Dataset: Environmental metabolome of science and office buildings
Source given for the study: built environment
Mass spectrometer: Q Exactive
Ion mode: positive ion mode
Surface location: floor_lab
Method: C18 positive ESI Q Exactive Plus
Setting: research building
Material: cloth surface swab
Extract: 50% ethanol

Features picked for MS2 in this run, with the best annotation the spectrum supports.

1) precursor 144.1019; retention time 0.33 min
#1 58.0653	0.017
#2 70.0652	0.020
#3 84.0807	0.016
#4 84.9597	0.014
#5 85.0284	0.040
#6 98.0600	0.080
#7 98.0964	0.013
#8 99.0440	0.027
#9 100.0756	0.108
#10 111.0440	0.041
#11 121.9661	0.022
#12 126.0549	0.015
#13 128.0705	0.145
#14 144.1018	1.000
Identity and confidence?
The ion is C7H14NO2+. Confidence 0.99.
Fragment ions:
- 58.0653 = C3H8N+
- 70.0652 = C4H8N+
- 84.0807 = C5H10N+
- 85.0284 = C4H5O2+
- 98.0600 = C5H8NO+
- 98.0964 = C6H12N+
- 99.0440 = C5H7O2+
- 100.0756 = C5H10NO+
- 128.0705 = C6H10NO2+
- 144.1018 = C7H14NO2+ (precursor)

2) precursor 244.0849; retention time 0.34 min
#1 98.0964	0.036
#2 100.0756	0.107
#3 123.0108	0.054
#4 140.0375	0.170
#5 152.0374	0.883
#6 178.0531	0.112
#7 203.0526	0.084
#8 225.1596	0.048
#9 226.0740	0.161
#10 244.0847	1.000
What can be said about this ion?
C7H18NO6S+; most likely C7H17NO6S as [M+H]+. No structure assigned. Confidence 0.96.
Chance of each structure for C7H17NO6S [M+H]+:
- N-[tris(hydroxymethyl)methyl]-3-aminopropanesulfonic acid, O=S(=O)(O)CCCNC(CO)(CO)CO 0.52
- O=S(=O)(O)CCCNC(O)C(CO)CO 0.04
- something else 0.44
Fragment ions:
- 98.0964 = C6H12N+
- 100.0756 = C5H10NO+
- 123.0108 = C3H7O3S+
- 140.0375 = C3H10NO3S+
- 152.0374 = C4H10NO3S+
- 178.0531 = C6H12NO3S+
- 226.0740 = C7H16NO5S+
- 244.0847 = C7H18NO6S+ (precursor)

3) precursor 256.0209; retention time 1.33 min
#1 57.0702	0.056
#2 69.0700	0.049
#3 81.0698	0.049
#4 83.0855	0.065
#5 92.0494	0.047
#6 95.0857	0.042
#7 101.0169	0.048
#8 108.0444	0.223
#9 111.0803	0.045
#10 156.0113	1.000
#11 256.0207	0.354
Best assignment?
[M+H]+ of C9H9N3O2S2: Sulfathiazole, Nc1ccc(S(=O)(=O)Nc2nccs2)cc1. Confidence 0.99.
Chance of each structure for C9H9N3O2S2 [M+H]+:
- Sulfathiazole, Nc1ccc(S(=O)(=O)Nc2nccs2)cc1 0.99
- something else 0.01
Fragment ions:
- 81.0698 = C6H9+
- 92.0494 = C6H6N+
- 101.0169 = C3H5N2S+
- 108.0444 = C6H6NO+
- 156.0113 = C6H6NO2S+
- 256.0207 = C9H10N3O2S2+ (precursor)

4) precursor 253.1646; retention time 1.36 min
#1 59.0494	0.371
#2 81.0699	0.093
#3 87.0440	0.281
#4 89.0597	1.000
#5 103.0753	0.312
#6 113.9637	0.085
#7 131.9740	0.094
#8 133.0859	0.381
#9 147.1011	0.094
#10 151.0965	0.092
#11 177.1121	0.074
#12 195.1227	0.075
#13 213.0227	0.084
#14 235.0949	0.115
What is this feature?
C11H25O6+; most likely C11H24O6 as [M+H]+. No structure assigned. Confidence 0.98.
Fragment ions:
- 59.0494 = C3H7O+
- 81.0699 = C6H9+
- 87.0440 = C4H7O2+
- 89.0597 = C4H9O2+
- 103.0753 = C5H11O2+
- 133.0859 = C6H13O3+
- 147.1011 = C7H15O3+
- 151.0965 = C6H15O4+
- 177.1121 = C8H17O4+
- 195.1227 = C8H19O5+

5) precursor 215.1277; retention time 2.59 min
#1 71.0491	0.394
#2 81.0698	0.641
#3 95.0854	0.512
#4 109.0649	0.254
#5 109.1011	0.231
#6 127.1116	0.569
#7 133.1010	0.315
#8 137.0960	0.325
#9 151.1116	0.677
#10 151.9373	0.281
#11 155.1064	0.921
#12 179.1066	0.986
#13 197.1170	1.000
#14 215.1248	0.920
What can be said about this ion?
No confident match or formula.

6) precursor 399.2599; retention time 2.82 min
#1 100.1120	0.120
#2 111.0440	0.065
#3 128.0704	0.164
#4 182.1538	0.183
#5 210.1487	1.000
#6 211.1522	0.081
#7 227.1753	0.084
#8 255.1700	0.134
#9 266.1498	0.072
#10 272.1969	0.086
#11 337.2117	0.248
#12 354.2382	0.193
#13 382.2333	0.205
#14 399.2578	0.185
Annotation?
C19H35N4O5+; most likely C19H34N4O5 as [M+H]+. No structure assigned. Class: Carboxylic acids and derivatives. Confidence 0.87.
Fragment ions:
- 100.1120 = C6H14N+
- 111.0440 = C6H7O2+
- 128.0704 = C6H10NO2+
- 182.1538 = C11H20NO+
- 210.1487 = C12H20NO2+
- 227.1753 = C12H23N2O2+
- 255.1700 = C13H23N2O3+
- 266.1498 = C13H20N3O3+
- 272.1969 = C13H26N3O3+
- 337.2117 = C18H29N2O4+
- 354.2382 = C18H32N3O4+
- 382.2333 = C19H32N3O5+
- 399.2578 = C19H35N4O5+ (precursor)

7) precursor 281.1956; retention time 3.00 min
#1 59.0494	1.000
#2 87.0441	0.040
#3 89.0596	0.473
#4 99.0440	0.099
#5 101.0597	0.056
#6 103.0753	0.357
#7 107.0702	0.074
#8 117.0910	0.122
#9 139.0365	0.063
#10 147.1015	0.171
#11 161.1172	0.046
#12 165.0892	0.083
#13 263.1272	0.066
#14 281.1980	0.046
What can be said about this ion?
C13H29O6+; most likely C13H28O6 as [M+H]+. No structure assigned. Confidence 0.96.
Fragment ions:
- 59.0494 = C3H7O+
- 87.0441 = C4H7O2+
- 89.0596 = C4H9O2+
- 99.0440 = C5H7O2+
- 101.0597 = C5H9O2+
- 103.0753 = C5H11O2+
- 107.0702 = C4H11O3+
- 117.0910 = C6H13O2+
- 147.1015 = C7H15O3+
- 161.1172 = C8H17O3+
- 281.1980 = C13H29O6+ (precursor)

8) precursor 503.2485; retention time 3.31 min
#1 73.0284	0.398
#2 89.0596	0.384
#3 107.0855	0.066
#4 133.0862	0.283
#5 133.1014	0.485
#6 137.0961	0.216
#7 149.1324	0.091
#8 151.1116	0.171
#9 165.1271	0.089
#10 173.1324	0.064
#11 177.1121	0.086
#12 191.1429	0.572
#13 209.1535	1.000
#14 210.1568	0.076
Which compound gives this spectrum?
C24H39O11+; most likely C24H38O11 as [M+H]+. No structure assigned. Class: Fatty Acyls. Confidence 0.94.
Chance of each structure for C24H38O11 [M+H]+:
- CC1=C(C=CC(C)OC2OC(COC3OCC(O)C(O)C3O)C(O)C(O)C2O)C(C)(C)CC(=O)C1 0.24
- CC1=CC(=O)CC(C)(C)C1C=CC(C)OC1OC(COC2OC(CO)C(O)C2O)C(O)C(O)C1O 0.07
- CC1=C(C=CC(C)OC2OC(CO)C(O)C(O)C2OC2OCC(O)(CO)C2O)C(C)(C)CC(=O)C1 0.05
- 3-Oxo-alpha-ionol 9-[apiosyl-(1->6)-glucoside], CC1=CC(=O)CC(C)(C)C1C=CC(C)OC1OC(COC2OCC(O)(CO)C2O)C(O)C(O)C1O 0.03
- something else 0.61
Fragment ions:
- 73.0284 = C3H5O2+
- 89.0596 = C4H9O2+
- 107.0855 = C8H11+
- 133.0862 = C6H13O3+
- 133.1014 = C10H13+
- 137.0961 = C9H13O+
- 149.1324 = C11H17+
- 151.1116 = C10H15O+
- 165.1271 = C11H17O+
- 173.1324 = C13H17+
- 177.1121 = C8H17O4+
- 191.1429 = C13H19O+
- 209.1535 = C13H21O2+

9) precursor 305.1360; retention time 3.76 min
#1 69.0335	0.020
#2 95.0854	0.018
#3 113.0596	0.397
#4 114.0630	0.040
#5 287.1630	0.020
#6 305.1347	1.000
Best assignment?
C15H22NaO5+; most likely C15H22O5 as [M+Na]+. No structure assigned. Confidence 0.90.
Fragment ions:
- 69.0335 = C4H5O+
- 95.0854 = C7H11+
- 113.0596 = C6H9O2+
- 305.1347 = C15H22NaO5+ (precursor)

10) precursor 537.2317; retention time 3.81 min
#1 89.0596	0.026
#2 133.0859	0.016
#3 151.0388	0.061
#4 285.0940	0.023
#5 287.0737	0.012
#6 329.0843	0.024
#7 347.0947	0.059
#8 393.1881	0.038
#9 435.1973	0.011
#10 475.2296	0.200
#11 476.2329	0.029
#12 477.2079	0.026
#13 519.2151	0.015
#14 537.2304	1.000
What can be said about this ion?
C25H38NaO11+; most likely C25H38O11 as [M+Na]+. No structure assigned. Confidence 0.97.
Chance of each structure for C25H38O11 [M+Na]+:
- CC1=CC(=O)CC(C)(C)C1C=CC(C)OC1OC(COC(=O)CC(C)(O)CC(=O)O)C(O)C(O)C1O (in silico) 0.07
- CC1=CC(=O)CC(C)(C)C1C=CC(C)OC1OC(CO)C(O)C(OC(=O)CC(C)(O)CC(=O)O)C1O (in silico) 0.05
- something else 0.88
Fragment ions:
- 89.0596 = C4H9O2+
- 133.0859 = C6H13O3+
- 151.0388 = C8H7O3+
- 285.0940 = C11H18NaO7+
- 287.0737 = C10H16NaO8+
- 329.0843 = C12H18NaO9+
- 347.0947 = C12H20NaO10+
- 393.1881 = C19H30NaO7+
- 475.2296 = C24H36NaO8+
- 477.2079 = C23H34NaO9+
- 537.2304 = C25H38NaO11+ (precursor)

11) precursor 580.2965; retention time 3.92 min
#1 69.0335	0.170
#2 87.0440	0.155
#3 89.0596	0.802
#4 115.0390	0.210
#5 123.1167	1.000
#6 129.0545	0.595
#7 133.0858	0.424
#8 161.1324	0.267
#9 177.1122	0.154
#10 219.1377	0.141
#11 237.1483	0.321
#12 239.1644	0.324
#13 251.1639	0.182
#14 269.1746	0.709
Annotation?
C26H46NO13+; most likely C26H42O13 as [M+NH4]+. No structure assigned. Confidence 0.95.
Fragment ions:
- 69.0335 = C4H5O+
- 87.0440 = C4H7O2+
- 89.0596 = C4H9O2+
- 115.0390 = C5H7O3+
- 123.1167 = C9H15+
- 129.0545 = C6H9O3+
- 133.0858 = C6H13O3+
- 161.1324 = C12H17+
- 177.1122 = C8H17O4+
- 219.1377 = C14H19O2+
- 237.1483 = C14H21O3+
- 239.1644 = C14H23O3+
- 251.1639 = C15H23O3+
- 269.1746 = C15H25O4+

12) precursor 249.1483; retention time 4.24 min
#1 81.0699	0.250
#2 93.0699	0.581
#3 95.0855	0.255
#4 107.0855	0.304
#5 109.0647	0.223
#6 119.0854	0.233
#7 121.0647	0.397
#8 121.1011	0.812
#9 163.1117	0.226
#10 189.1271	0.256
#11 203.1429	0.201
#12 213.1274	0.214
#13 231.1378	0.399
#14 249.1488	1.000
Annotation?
The ion is C15H21O3+. Confidence 1.00.
Fragment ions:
- 81.0699 = C6H9+
- 93.0699 = C7H9+
- 95.0855 = C7H11+
- 107.0855 = C8H11+
- 109.0647 = C7H9O+
- 119.0854 = C9H11+
- 121.0647 = C8H9O+
- 121.1011 = C9H13+
- 163.1117 = C11H15O+
- 189.1271 = C13H17O+
- 203.1429 = C14H19O+
- 213.1274 = C15H17O+
- 231.1378 = C15H19O2+
- 249.1488 = C15H21O3+ (precursor)

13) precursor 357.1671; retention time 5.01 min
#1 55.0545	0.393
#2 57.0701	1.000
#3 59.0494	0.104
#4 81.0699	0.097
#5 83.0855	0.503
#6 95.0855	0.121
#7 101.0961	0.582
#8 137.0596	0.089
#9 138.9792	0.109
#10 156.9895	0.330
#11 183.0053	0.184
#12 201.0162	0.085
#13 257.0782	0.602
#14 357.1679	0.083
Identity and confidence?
C14H30O8P+; most likely C14H29O8P as [M+H]+. No structure assigned. Confidence 0.87.
Chance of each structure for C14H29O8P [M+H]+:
- CCCCOCCOP(=O)(OCCOCCCC)OCC(=O)O (in silico) 0.15
- something else 0.85
Fragment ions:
- 55.0545 = C4H7+
- 57.0701 = C4H9+
- 59.0494 = C3H7O+
- 81.0699 = C6H9+
- 83.0855 = C6H11+
- 95.0855 = C7H11+
- 101.0961 = C6H13O+
- 137.0596 = C8H9O2+
- 138.9792 = C2H4O5P+
- 156.9895 = C2H6O6P+
- 183.0053 = C4H8O6P+
- 201.0162 = C4H10O7P+
- 257.0782 = C8H18O7P+
- 357.1679 = C14H30O8P+ (precursor)

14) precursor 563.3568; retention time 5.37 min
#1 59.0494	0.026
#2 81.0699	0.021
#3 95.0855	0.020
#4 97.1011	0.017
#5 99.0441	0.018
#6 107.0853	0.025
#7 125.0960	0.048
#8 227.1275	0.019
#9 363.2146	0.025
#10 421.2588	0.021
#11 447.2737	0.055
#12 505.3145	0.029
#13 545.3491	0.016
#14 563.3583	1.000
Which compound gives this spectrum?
Formula only (level 4): ion C32H51O8+; adduct uncertain.
Fragment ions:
- 59.0494 = C3H7O+
- 81.0699 = C6H9+
- 95.0855 = C7H11+
- 97.1011 = C7H13+
- 99.0441 = C5H7O2+
- 107.0853 = C8H11+
- 125.0960 = C8H13O+
- 227.1275 = C12H19O4+
- 421.2588 = C24H37O6+
- 447.2737 = C26H39O6+
- 505.3145 = C29H45O7+
- 563.3583 = C32H51O8+ (precursor)

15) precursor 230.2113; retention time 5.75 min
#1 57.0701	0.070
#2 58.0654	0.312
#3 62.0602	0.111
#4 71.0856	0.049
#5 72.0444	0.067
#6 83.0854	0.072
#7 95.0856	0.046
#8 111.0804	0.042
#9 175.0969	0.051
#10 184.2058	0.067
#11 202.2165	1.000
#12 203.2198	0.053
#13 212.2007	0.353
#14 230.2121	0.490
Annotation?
C13H28NO2+; most likely C13H27NO2 as [M+H]+. No structure assigned. Confidence 0.91.
Fragment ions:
- 57.0701 = C4H9+
- 58.0654 = C3H8N+
- 62.0602 = C2H8NO+
- 71.0856 = C5H11+
- 72.0444 = C3H6NO+
- 83.0854 = C6H11+
- 95.0856 = C7H11+
- 111.0804 = C7H11O+
- 184.2058 = C12H26N+
- 202.2165 = C12H28NO+
- 212.2007 = C13H26NO+
- 230.2121 = C13H28NO2+ (precursor)

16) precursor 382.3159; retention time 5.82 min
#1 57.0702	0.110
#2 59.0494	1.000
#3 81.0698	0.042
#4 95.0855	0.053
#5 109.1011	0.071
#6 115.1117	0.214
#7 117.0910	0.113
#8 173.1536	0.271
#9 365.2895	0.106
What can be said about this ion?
C19H44NO6+; most likely C19H40O6 as [M+NH4]+. No structure assigned. Confidence 0.94.
Chance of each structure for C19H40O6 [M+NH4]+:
- 5,8,11,14-tetramethyl-4,7,10,13,16-pentaoxaicosan-2-ol, CCCCOCC(C)OCC(C)OCC(C)OCC(C)OCC(C)O 0.21
- CCCCOC(C)COC(C)COC(C)COC(C)COC(C)CO 0.10
- CC(C)COC(C)COC(C)COC(C)COC(C)COC(C)CO 0.06
- something else 0.63
Fragment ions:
- 57.0702 = C4H9+
- 59.0494 = C3H7O+
- 81.0698 = C6H9+
- 95.0855 = C7H11+
- 109.1011 = C8H13+
- 115.1117 = C7H15O+
- 117.0910 = C6H13O2+
- 173.1536 = C10H21O2+
- 365.2895 = C19H41O6+

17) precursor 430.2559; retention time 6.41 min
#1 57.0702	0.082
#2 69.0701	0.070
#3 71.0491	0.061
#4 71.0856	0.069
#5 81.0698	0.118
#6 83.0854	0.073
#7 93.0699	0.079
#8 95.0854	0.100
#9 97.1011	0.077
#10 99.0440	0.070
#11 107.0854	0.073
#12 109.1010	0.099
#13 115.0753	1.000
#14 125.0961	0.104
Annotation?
C18H41NO8P+; most likely C18H37O8P as [M+NH4]+. No structure assigned. This ion alone may not settle the call. Confidence 0.91.
Fragment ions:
- 57.0702 = C4H9+
- 69.0701 = C5H9+
- 71.0491 = C4H7O+
- 71.0856 = C5H11+
- 81.0698 = C6H9+
- 83.0854 = C6H11+
- 93.0699 = C7H9+
- 95.0854 = C7H11+
- 97.1011 = C7H13+
- 99.0440 = C5H7O2+
- 107.0854 = C8H11+
- 109.1010 = C8H13+
- 115.0753 = C6H11O2+
- 125.0961 = C8H13O+

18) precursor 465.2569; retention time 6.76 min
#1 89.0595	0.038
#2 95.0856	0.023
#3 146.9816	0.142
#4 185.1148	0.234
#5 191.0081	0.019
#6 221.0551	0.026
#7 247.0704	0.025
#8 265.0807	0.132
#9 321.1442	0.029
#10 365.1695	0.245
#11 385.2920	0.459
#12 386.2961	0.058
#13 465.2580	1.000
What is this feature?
C20H43NaO8P+; most likely C20H43O8P as [M+Na]+. No structure assigned. Class: Organic phosphoric acids and derivatives. Confidence 0.96.
Chance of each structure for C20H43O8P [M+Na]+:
- CCCCOCCOCCOP(=O)(OCCOCCCC)OCCOCCCC (in silico) 0.17
- CCCCCCCCCCCCOCCOCCOCCOCCOP(=O)(O)O 0.03
- something else 0.80
Fragment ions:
- 89.0595 = C4H9O2+
- 95.0856 = C7H11+
- 146.9816 = C2H5NaO4P+
- 185.1148 = C8H18NaO3+
- 191.0081 = C4H9NaO5P+
- 221.0551 = C6H15NaO5P+
- 247.0704 = C8H17NaO5P+
- 265.0807 = C8H19NaO6P+
- 321.1442 = C12H27NaO6P+
- 365.1695 = C14H31NaO7P+
- 385.2920 = C20H42NaO5+
- 465.2580 = C20H43NaO8P+ (precursor)

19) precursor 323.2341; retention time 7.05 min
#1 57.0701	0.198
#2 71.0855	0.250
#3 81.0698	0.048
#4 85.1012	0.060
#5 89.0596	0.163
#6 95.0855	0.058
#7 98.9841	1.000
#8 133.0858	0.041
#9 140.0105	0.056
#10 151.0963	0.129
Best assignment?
C16H36O4P+; most likely C16H35O4P as [M+H]+. No structure assigned. Confidence 0.94.
Chance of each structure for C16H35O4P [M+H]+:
- Bis(2-ethylhexyl) phosphate, CCCCC(CC)COP(=O)(O)OCC(CC)CCCC 0.30
- dioctyl hydrogen phosphate, CCCCCCCCOP(=O)(O)OCCCCCCCC 0.04
- bis(6-methylheptyl) hydrogen phosphate, CC(C)CCCCCOP(=O)(O)OCCCCCC(C)C 0.03
- something else 0.63
Fragment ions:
- 57.0701 = C4H9+
- 71.0855 = C5H11+
- 81.0698 = C6H9+
- 85.1012 = C6H13+
- 95.0855 = C7H11+
- 98.9841 = H4O4P+

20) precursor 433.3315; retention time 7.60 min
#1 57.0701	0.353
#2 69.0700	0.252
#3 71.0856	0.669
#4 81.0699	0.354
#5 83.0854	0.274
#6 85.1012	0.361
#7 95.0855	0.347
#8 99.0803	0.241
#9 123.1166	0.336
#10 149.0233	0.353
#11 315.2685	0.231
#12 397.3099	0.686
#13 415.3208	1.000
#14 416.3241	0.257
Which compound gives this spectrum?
The ion is C27H45O4+. Confidence 1.00.
Fragment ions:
- 57.0701 = C4H9+
- 69.0700 = C5H9+
- 71.0856 = C5H11+
- 81.0699 = C6H9+
- 83.0854 = C6H11+
- 85.1012 = C6H13+
- 95.0855 = C7H11+
- 99.0803 = C6H11O+
- 123.1166 = C9H15+
- 149.0233 = C8H5O3+
- 315.2685 = C22H35O+
- 397.3099 = C27H41O2+
- 415.3208 = C27H43O3+

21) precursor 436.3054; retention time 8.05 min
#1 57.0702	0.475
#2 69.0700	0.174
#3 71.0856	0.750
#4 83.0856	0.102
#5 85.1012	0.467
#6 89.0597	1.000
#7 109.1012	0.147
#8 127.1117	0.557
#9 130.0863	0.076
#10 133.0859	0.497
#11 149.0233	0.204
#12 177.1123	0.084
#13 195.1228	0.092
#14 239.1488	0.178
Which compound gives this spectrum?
The ion is C25H42NO5+. Confidence 0.91.
Fragment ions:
- 57.0702 = C4H9+
- 69.0700 = C5H9+
- 71.0856 = C5H11+
- 83.0856 = C6H11+
- 85.1012 = C6H13+
- 109.1012 = C8H13+
- 127.1117 = C8H15O+
- 130.0863 = C6H12NO2+
- 149.0233 = C8H5O3+
- 195.1228 = C8H19O5+

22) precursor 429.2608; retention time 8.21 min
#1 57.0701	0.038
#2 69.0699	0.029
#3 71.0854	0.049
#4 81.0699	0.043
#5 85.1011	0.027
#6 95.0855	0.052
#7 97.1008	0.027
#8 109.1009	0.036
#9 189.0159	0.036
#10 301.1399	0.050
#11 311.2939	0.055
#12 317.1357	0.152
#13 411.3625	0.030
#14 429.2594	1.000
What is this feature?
C24H38NaO5+; most likely C24H38O5 as [M+Na]+. No structure assigned. Confidence 0.91.
Fragment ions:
- 57.0701 = C4H9+
- 69.0699 = C5H9+
- 71.0854 = C5H11+
- 81.0699 = C6H9+
- 85.1011 = C6H13+
- 95.0855 = C7H11+
- 97.1008 = C7H13+
- 109.1009 = C8H13+
- 189.0159 = C8H6NaO4+
- 301.1399 = C16H22NaO4+
- 317.1357 = C16H22NaO5+
- 429.2594 = C24H38NaO5+ (precursor)

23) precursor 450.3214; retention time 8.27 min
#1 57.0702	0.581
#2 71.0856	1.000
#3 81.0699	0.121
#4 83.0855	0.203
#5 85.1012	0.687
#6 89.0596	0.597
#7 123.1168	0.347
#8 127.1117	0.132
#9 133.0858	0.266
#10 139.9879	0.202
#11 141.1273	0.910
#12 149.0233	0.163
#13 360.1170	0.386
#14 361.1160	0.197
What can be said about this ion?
The ion is C26H44NO5+. Confidence 0.98.
Fragment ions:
- 57.0702 = C4H9+
- 71.0856 = C5H11+
- 81.0699 = C6H9+
- 83.0855 = C6H11+
- 85.1012 = C6H13+
- 123.1168 = C9H15+
- 127.1117 = C8H15O+
- 141.1273 = C9H17O+
- 149.0233 = C8H5O3+

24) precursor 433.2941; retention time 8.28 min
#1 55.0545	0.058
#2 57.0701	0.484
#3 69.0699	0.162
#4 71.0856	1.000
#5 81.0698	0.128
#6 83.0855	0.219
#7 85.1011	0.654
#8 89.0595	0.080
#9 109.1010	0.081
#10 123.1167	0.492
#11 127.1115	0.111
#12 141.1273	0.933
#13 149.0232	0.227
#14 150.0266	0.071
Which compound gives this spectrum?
The ion is C26H41O5+. Confidence 0.98.
Fragment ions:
- 55.0545 = C4H7+
- 57.0701 = C4H9+
- 69.0699 = C5H9+
- 71.0856 = C5H11+
- 81.0698 = C6H9+
- 83.0855 = C6H11+
- 85.1011 = C6H13+
- 109.1010 = C8H13+
- 123.1167 = C9H15+
- 127.1115 = C8H15O+
- 141.1273 = C9H17O+
- 149.0232 = C8H5O3+

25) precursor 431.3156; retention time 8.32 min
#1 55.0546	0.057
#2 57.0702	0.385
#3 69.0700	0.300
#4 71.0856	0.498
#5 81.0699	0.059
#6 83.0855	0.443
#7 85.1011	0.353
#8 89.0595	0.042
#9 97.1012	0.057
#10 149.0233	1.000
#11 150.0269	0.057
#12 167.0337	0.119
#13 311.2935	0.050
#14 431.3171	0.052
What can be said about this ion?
C27H43O4+; most likely C27H42O4 as [M+H]+. No structure assigned. Confidence 0.84.
Chance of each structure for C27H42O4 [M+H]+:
- CCCCCC=CCCOC(=O)c1ccccc1C(=O)OCCCCCCCCCC (in silico) 0.15
- 2-O-pent-4-enyl 1-O-tetradecyl benzene-1,2-dicarboxylate, C=CCCCOC(=O)c1ccccc1C(=O)OCCCCCCCCCCCCCC 0.05
- C=C(C)CCOC(=O)c1ccccc1C(=O)OCCCCCCCCCCCCCC 0.05
- something else 0.75
Fragment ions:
- 55.0546 = C4H7+
- 57.0702 = C4H9+
- 69.0700 = C5H9+
- 71.0856 = C5H11+
- 81.0699 = C6H9+
- 83.0855 = C6H11+
- 85.1011 = C6H13+
- 97.1012 = C7H13+
- 149.0233 = C8H5O3+
- 167.0337 = C8H7O4+
- 311.2935 = C20H39O2+
- 431.3171 = C27H43O4+ (precursor)

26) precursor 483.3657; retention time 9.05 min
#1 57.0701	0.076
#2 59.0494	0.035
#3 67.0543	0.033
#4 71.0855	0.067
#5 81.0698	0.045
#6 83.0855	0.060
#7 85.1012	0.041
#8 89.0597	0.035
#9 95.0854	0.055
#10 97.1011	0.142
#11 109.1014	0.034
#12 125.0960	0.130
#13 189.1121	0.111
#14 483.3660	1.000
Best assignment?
C26H52NaO6+; most likely C26H52O6 as [M+Na]+. No structure assigned. Class: Fatty Acyls. This ion alone may not settle the call. Confidence 0.91.
Fragment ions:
- 57.0701 = C4H9+
- 59.0494 = C3H7O+
- 67.0543 = C5H7+
- 71.0855 = C5H11+
- 81.0698 = C6H9+
- 83.0855 = C6H11+
- 85.1012 = C6H13+
- 95.0854 = C7H11+
- 97.1011 = C7H13+
- 109.1014 = C8H13+
- 125.0960 = C8H13O+
- 189.1121 = C9H17O4+
- 483.3660 = C26H52NaO6+ (precursor)

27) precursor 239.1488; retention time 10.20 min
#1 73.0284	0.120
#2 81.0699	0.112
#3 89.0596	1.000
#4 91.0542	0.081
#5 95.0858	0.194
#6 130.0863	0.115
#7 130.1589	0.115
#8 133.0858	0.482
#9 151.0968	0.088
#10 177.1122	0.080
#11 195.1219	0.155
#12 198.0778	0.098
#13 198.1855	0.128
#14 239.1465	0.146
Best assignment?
[M+H]+ of C10H22O6: pentaethylene glycol, OCCOCCOCCOCCOCCO. Confidence 0.90.
Chance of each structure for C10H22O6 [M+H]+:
- pentaethylene glycol, OCCOCCOCCOCCOCCO 0.90
- something else 0.10
Fragment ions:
- 73.0284 = C3H5O2+
- 81.0699 = C6H9+
- 89.0596 = C4H9O2+
- 91.0542 = C7H7+
- 95.0858 = C7H11+
- 133.0858 = C6H13O3+
- 151.0968 = C6H15O4+
- 177.1122 = C8H17O4+
- 195.1219 = C8H19O5+
- 239.1465 = C10H23O6+ (precursor)
